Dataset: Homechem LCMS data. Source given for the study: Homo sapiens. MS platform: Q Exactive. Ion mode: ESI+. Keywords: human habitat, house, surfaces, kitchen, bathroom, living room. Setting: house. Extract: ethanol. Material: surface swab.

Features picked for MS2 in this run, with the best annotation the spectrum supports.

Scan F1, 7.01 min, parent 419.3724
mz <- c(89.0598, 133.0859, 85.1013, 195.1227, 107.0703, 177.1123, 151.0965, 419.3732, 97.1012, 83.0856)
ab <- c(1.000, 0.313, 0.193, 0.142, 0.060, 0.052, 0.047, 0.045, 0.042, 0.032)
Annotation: The ion is C24H51O5+. Likely class: Organooxygen compounds.
Assigned peaks: 85.1013: C6H13+; 97.1012: C7H13+; 107.0703: C4H11O3+; 151.0965: C6H15O4+; 195.1227: C8H19O5+; 419.3732: C24H51O5+ (precursor)

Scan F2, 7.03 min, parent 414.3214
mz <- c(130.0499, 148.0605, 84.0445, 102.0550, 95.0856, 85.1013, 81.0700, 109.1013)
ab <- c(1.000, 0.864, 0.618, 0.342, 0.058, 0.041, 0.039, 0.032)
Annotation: [M+H]+, C23H43NO5, CCCCCCCCCCCCCCCCCC(=O)NC(CCC(=O)O)C(=O)O, Glu-C18:0 [level 2] Chain, branch and double-bond positions are not determined.
Assigned peaks: 81.0700: C6H9+; 84.0445: C4H6NO+; 85.1013: C6H13+; 95.0856: C7H11+; 102.0550: C4H8NO2+; 109.1013: C8H13+; 130.0499: C5H8NO3+; 148.0605: C5H10NO4+

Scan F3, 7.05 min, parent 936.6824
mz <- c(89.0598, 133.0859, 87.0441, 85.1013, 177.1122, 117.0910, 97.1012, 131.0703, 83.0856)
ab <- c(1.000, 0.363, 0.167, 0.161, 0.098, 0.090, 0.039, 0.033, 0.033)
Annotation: C46H98NO17+; most likely C46H94O17 as [M+NH4]+. No structure assigned.
Structure candidates for C46H94O17 [M+NH4]+, most likely first: 0.16 CCCCCCCCCCOCC(C)OCC(C)OCC(C)OCC(C)OCCOCCOCCOCCOCCOCCOCCOCCOCCOCCOCCOCCO (in silico); 0.84 something else
Assigned peaks: 85.1013: C6H13+; 87.0441: C4H7O2+; 89.0598: C4H9O2+; 117.0910: C6H13O2+; 177.1122: C8H17O4+

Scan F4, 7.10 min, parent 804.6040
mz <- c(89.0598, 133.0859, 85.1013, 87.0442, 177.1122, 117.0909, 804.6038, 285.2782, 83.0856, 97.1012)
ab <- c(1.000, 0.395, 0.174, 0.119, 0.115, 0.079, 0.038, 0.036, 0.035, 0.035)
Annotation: C40H86NO14+; most likely C40H82O14 as [M+NH4]+. No structure assigned.
Structure candidates for C40H82O14 [M+NH4]+, most likely first: 0.49 CCCCCCCCCCCCCCOCCOCCOCCOCCOCCOCCOCCOCCOCCOCCOCCOCCOCCO; 0.51 something else
Assigned peaks: 85.1013: C6H13+; 87.0442: C4H7O2+; 89.0598: C4H9O2+; 117.0909: C6H13O2+; 177.1122: C8H17O4+; 804.6038: C40H86NO14+ (precursor)

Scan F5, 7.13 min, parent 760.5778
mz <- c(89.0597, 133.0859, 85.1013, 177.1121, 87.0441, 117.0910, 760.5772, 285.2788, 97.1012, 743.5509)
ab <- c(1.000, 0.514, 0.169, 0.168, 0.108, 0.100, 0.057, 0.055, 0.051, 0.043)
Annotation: C38H82NO13+; most likely C38H78O13 as [M+NH4]+. No structure assigned. Likely class: Organooxygen compounds.
Structure candidates for C38H78O13 [M+NH4]+, most likely first: 0.30 CCCCCCCCCCCCCCOCCOCCOCCOCCOCCOCCOCCOCCOCCOCCOCCOCCO; 0.70 something else
Assigned peaks: 85.1013: C6H13+; 87.0441: C4H7O2+; 89.0597: C4H9O2+; 97.1012: C7H13+; 117.0910: C6H13O2+; 177.1121: C8H17O4+; 285.2788: C18H37O2+; 743.5509: C38H79O13+ loss of NH3; 760.5772: C38H82NO13+ (precursor)

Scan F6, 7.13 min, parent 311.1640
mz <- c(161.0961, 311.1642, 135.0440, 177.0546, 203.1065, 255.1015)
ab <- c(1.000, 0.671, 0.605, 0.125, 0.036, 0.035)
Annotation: [M+H]+ of Avobenzone (C20H22O3); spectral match. c1cc(C(C)(C)C)ccc1C(=O)CC(=O)c1ccc(OC)cc1.
Assigned peaks: 135.0440: C8H7O2+ methylenedioxybenzyl or methoxybenzoyl; 161.0961: C11H13O+; 177.0546: C10H9O3+; 203.1065: C13H15O2+; 255.1015: C16H15O3+ loss of C4H8; 311.1642: C20H23O3+ (precursor)

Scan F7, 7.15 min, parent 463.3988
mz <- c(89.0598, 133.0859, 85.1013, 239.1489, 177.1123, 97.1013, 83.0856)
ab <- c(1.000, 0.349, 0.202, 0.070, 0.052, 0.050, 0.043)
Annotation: The ion is C26H55O6+. Likely class: Organooxygen compounds.
Assigned peaks: 83.0856: C6H11+; 85.1013: C6H13+; 97.1013: C7H13+; 239.1489: C10H23O6+

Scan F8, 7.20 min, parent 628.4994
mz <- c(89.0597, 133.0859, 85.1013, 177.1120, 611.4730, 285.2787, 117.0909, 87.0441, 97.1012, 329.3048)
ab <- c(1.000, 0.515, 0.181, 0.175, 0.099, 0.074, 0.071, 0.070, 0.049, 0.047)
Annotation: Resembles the [M+NH4]+ spectrum of Polidocanol (CCCCCCCCCCCCOCCOCCOCCOCCOCCOCCOCCOCCOCCO, m/z 600.4681); the precursor differs by +C2H4. Ion C32H70NO10+, neutral C32H66O10. Likely change: C2H4 more (chain two carbons longer, or two methyls).
Assigned peaks: 85.1013: C6H13+; 87.0441: C4H7O2+; 89.0597: C4H9O2+; 97.1012: C7H13+; 117.0909: C6H13O2+; 177.1120: C8H17O4+; 285.2787: C18H37O2+; 329.3048: C20H41O3+; 611.4730: C32H67O10+ loss of NH3

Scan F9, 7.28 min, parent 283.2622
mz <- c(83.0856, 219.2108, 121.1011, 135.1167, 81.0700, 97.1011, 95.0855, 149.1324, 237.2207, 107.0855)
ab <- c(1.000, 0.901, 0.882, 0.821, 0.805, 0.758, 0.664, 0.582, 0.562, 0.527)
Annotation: Level 3: C18H34O2 | [M+H]+ | FA 18:1 or isomer. The chain is known only by its carbons and double bonds.
Assigned peaks: 81.0700: C6H9+; 83.0856: C6H11+; 95.0855: C7H11+; 97.1011: C7H13+; 107.0855: C8H11+; 121.1011: C9H13+; 135.1167: C10H15+; 149.1324: C11H17+; 219.2108: C16H27+ loss of C2H8O2

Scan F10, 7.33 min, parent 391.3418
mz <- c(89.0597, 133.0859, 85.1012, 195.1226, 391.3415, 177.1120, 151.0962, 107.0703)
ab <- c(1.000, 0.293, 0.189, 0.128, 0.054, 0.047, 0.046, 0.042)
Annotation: The ion is C22H47O5+.
Assigned peaks: 85.1012: C6H13+; 107.0703: C4H11O3+; 151.0962: C6H15O4+; 195.1226: C8H19O5+; 391.3415: C22H47O5+ (precursor)

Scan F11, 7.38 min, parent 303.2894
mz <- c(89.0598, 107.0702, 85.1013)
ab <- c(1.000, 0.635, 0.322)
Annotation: C18H39O3+; most likely C18H38O3 as [M+H]+. No structure assigned.
Structure candidates for C18H38O3 [M+H]+, most likely first: 0.35 2-(2-tetradecoxyethoxy)ethanol, CCCCCCCCCCCCCCOCCOCCO; 0.65 something else
Assigned peaks: 85.1013: C6H13+; 107.0702: C4H11O3+

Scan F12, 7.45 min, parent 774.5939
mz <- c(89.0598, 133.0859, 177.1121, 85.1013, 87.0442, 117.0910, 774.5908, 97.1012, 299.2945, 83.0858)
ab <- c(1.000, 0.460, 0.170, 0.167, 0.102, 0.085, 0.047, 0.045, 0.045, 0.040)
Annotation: C39H84NO13+; most likely C39H80O13 as [M+NH4]+. No structure assigned.
Structure candidates for C39H80O13 [M+NH4]+, most likely first: 0.49 CCCCCCCCCCCCCCCOCCOCCOCCOCCOCCOCCOCCOCCOCCOCCOCCOCCO; 0.51 something else
Assigned peaks: 83.0858: C6H11+; 85.1013: C6H13+; 87.0442: C4H7O2+; 89.0598: C4H9O2+; 97.1012: C7H13+; 117.0910: C6H13O2+; 177.1121: C8H17O4+; 299.2945: C19H39O2+; 774.5908: C39H84NO13+ (precursor)

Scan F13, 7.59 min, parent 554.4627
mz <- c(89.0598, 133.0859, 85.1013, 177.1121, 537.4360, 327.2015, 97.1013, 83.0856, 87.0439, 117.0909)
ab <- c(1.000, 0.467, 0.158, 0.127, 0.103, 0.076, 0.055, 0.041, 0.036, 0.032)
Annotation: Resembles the [M+NH4]+ spectrum of Polidocanol (CCCCCCCCCCCCOCCOCCOCCOCCOCCOCCOCCOCCOCCO, m/z 600.4681); the precursor differs by -CH2O2. That gives C29H60O8 ([M+NH4]+). The scaffold is a hypothesis.
Assigned peaks: 83.0856: C6H11+; 85.1013: C6H13+; 87.0439: C4H7O2+; 97.1013: C7H13+; 117.0909: C6H13O2+; 327.2015: C14H31O8+; 537.4360: C29H61O8+ loss of NH3

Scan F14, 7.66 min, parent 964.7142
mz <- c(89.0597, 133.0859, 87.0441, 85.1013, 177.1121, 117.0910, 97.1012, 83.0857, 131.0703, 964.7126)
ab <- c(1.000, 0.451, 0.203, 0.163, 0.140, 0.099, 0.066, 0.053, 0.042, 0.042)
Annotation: C48H102NO17+; most likely C48H98O17 as [M+NH4]+. No structure assigned.
Structure candidates for C48H98O17 [M+NH4]+, most likely first: 0.30 CCCCCCCCCCCCCCCCOCCOCCOCCOCCOCCOCCOCCOCCOCCOCCOCCOCCOCCOCCOCCOCCO; 0.70 something else
Assigned peaks: 83.0857: C6H11+; 85.1013: C6H13+; 87.0441: C4H7O2+; 89.0597: C4H9O2+; 97.1012: C7H13+; 117.0910: C6H13O2+; 131.0703: C6H11O3+; 177.1121: C8H17O4+; 964.7126: C48H102NO17+ (precursor)

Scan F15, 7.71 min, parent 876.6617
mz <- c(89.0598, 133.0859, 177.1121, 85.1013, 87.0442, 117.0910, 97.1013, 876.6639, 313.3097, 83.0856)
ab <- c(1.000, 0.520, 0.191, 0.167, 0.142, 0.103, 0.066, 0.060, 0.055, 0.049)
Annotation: C44H94NO15+; most likely C44H90O15 as [M+NH4]+. No structure assigned.
Structure candidates for C44H90O15 [M+NH4]+, most likely first: 0.43 CCCCCCCCCCCCCCCCOCCOCCOCCOCCOCCOCCOCCOCCOCCOCCOCCOCCOCCOCCO; 0.57 something else
Assigned peaks: 83.0856: C6H11+; 85.1013: C6H13+; 87.0442: C4H7O2+; 89.0598: C4H9O2+; 97.1013: C7H13+; 117.0910: C6H13O2+; 177.1121: C8H17O4+; 313.3097: C20H41O2+; 876.6639: C44H94NO15+ (precursor)

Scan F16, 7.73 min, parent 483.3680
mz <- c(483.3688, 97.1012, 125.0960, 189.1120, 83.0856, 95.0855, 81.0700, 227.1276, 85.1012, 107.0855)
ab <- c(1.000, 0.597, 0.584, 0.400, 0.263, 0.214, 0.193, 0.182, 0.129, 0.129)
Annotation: The ion is best explained as C28H51O6+.
Assigned peaks: 81.0700: C6H9+; 83.0856: C6H11+; 85.1012: C6H13+; 95.0855: C7H11+; 97.1012: C7H13+; 107.0855: C8H11+; 125.0960: C8H13O+; 189.1120: C9H17O4+; 227.1276: C12H19O4+; 483.3688: C28H51O6+ (precursor)

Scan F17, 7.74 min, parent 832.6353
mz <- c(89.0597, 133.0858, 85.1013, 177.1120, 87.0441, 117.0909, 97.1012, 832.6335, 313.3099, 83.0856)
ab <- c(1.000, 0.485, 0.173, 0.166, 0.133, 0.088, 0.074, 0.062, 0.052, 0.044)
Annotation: C42H90NO14+; most likely C42H86O14 as [M+NH4]+. No structure assigned.
Structure candidates for C42H86O14 [M+NH4]+, most likely first: 0.30 CCCCCCCCCCCCCCCCOCCOCCOCCOCCOCCOCCOCCOCCOCCOCCOCCOCCOCCO; 0.70 something else
Assigned peaks: 83.0856: C6H11+; 85.1013: C6H13+; 87.0441: C4H7O2+; 89.0597: C4H9O2+; 97.1012: C7H13+; 117.0909: C6H13O2+; 177.1120: C8H17O4+; 313.3099: C20H41O2+; 832.6335: C42H90NO14+ (precursor)

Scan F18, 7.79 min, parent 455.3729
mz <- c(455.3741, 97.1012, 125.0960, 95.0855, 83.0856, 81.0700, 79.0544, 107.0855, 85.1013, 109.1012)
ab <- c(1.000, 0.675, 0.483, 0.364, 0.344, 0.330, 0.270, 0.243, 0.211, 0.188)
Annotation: The ion is C27H51O5+. Another ion of the same compound would help confirm this.
Assigned peaks: 79.0544: C6H7+; 81.0700: C6H9+; 83.0856: C6H11+; 85.1013: C6H13+; 95.0855: C7H11+; 97.1012: C7H13+; 107.0855: C8H11+; 109.1012: C8H13+; 125.0960: C8H13O+; 455.3741: C27H51O5+ (precursor)

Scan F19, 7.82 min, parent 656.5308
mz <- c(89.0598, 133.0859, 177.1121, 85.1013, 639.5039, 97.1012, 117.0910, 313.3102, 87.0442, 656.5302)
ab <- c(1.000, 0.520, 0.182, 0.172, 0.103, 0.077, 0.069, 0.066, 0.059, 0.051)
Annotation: The ion is C34H74NO10+.
Assigned peaks: 85.1013: C6H13+; 87.0442: C4H7O2+; 97.1012: C7H13+; 117.0910: C6H13O2+; 313.3102: C20H41O2+; 639.5039: C34H71O10+ loss of NH3; 656.5302: C34H74NO10+ (precursor)

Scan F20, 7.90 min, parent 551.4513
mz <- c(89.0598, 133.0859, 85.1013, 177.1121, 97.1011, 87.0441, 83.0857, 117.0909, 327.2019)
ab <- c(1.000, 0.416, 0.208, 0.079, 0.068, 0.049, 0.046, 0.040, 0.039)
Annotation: The ion is C30H63O8+.
Assigned peaks: 83.0857: C6H11+; 85.1013: C6H13+; 87.0441: C4H7O2+; 97.1011: C7H13+

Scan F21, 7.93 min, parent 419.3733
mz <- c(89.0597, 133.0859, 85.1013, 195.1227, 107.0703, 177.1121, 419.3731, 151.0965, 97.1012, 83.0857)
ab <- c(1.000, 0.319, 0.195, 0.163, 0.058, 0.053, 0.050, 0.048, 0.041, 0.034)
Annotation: The ion is C24H51O5+. Likely class: Organooxygen compounds.
Assigned peaks: 85.1013: C6H13+; 97.1012: C7H13+; 107.0703: C4H11O3+; 151.0965: C6H15O4+; 195.1227: C8H19O5+; 419.3731: C24H51O5+ (precursor)

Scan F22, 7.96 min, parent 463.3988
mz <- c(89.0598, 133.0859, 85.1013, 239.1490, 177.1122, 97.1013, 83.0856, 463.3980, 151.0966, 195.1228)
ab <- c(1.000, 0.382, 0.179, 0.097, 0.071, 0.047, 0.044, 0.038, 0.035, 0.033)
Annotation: The ion is C26H55O6+.
Assigned peaks: 83.0856: C6H11+; 85.1013: C6H13+; 97.1013: C7H13+; 239.1490: C10H23O6+; 463.3980: C26H55O6+ (precursor)

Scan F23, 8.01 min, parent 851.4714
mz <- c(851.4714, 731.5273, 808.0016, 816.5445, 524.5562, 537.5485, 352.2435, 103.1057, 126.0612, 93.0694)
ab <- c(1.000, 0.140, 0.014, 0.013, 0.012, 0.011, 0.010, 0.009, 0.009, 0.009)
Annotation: Unassigned.

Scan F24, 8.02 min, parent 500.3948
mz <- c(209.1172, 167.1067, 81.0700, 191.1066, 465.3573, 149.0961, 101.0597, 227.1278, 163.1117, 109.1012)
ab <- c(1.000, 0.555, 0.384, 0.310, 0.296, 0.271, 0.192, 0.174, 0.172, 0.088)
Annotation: The ion is C28H54NO6+.
Assigned peaks: 81.0700: C6H9+; 101.0597: C5H9O2+; 109.1012: C8H13+; 149.0961: C10H13O+; 163.1117: C11H15O+; 167.1067: C10H15O2+; 191.1066: C12H15O2+; 209.1172: C12H17O3+; 227.1278: C12H19O4+; 465.3573: C28H49O5+ loss of H2O + NH3

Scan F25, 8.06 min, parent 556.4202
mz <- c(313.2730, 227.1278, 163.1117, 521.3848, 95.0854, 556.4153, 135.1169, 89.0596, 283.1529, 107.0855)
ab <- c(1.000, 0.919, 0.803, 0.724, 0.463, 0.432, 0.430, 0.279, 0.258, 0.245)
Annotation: C31H58NO7+; most likely C31H54O7 as [M+NH4]+. No structure assigned.
Assigned peaks: 95.0854: C7H11+; 107.0855: C8H11+; 135.1169: C10H15+; 163.1117: C11H15O+; 227.1278: C12H19O4+; 313.2730: C19H37O3+; 521.3848: C31H53O6+ loss of H2O + NH3; 556.4153: C31H58NO7+ (precursor)

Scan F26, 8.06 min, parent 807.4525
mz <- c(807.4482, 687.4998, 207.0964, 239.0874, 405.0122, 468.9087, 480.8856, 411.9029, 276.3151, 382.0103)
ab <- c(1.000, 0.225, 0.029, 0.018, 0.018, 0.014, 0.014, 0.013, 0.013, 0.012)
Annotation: No confident match or formula.

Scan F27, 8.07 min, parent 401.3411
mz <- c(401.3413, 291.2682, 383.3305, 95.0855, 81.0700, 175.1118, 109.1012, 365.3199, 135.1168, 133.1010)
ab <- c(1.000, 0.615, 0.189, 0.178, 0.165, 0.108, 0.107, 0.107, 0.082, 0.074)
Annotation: C27H45O2+; most likely C27H44O2 as [M+H]+. No structure assigned. Likely class: Steroids and steroid derivatives.
Structure candidates for C27H44O2 [M+H]+, most likely first: 0.37 7-Oxocholesterol, CC(C)CCCC(C)C1CCC2C3C(=O)C=C4CC(O)CCC4(C)C3CCC12C; 0.04 CC(C)CCCC(C)C1CCC2C3C(=O)C=C4CCCC(O)C4(C)C3CCC12C; 0.04 alfacalcidol, C=C1C(=CC=C2CCCC3(C)C2CCC3C(C)CCCC(C)C)CC(O)CC1O; 0.03 CC(C)CCCC(C)C1CCC2C3C(C=O)=C4CC(O)CCC4(C)C3CCC12C; 0.52 something else
Assigned peaks: 81.0700: C6H9+; 95.0855: C7H11+; 109.1012: C8H13+; 135.1168: C10H15+; 175.1118: C12H15O+; 291.2682: C20H35O+; 365.3199: C27H41+ loss of 2 H2O; 383.3305: C27H43O+ loss of H2O; 401.3413: C27H45O2+ (precursor)

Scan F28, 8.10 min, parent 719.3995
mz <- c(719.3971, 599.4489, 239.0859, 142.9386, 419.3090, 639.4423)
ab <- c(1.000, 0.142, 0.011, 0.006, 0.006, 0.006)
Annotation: Unassigned.

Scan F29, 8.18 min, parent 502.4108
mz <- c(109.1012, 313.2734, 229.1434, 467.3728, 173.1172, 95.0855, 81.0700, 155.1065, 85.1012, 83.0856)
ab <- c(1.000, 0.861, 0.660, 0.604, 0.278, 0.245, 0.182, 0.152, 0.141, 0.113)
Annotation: Tentative composition C28H56NO6+.
Assigned peaks: 81.0700: C6H9+; 83.0856: C6H11+; 85.1012: C6H13+; 95.0855: C7H11+; 109.1012: C8H13+; 155.1065: C9H15O2+; 173.1172: C9H17O3+; 229.1434: C12H21O4+; 313.2734: C19H37O3+; 467.3728: C28H51O5+ loss of H2O + NH3

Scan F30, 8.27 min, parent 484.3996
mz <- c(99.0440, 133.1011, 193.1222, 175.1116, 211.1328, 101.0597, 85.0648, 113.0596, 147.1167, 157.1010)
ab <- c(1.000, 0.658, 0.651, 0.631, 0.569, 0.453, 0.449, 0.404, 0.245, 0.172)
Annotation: The ion is C28H54NO5+.
Assigned peaks: 85.0648: C5H9O+; 99.0440: C5H7O2+; 101.0597: C5H9O2+; 113.0596: C6H9O2+; 147.1167: C11H15+; 157.1010: C12H13+; 175.1116: C12H15O+; 193.1222: C12H17O2+; 211.1328: C12H19O3+
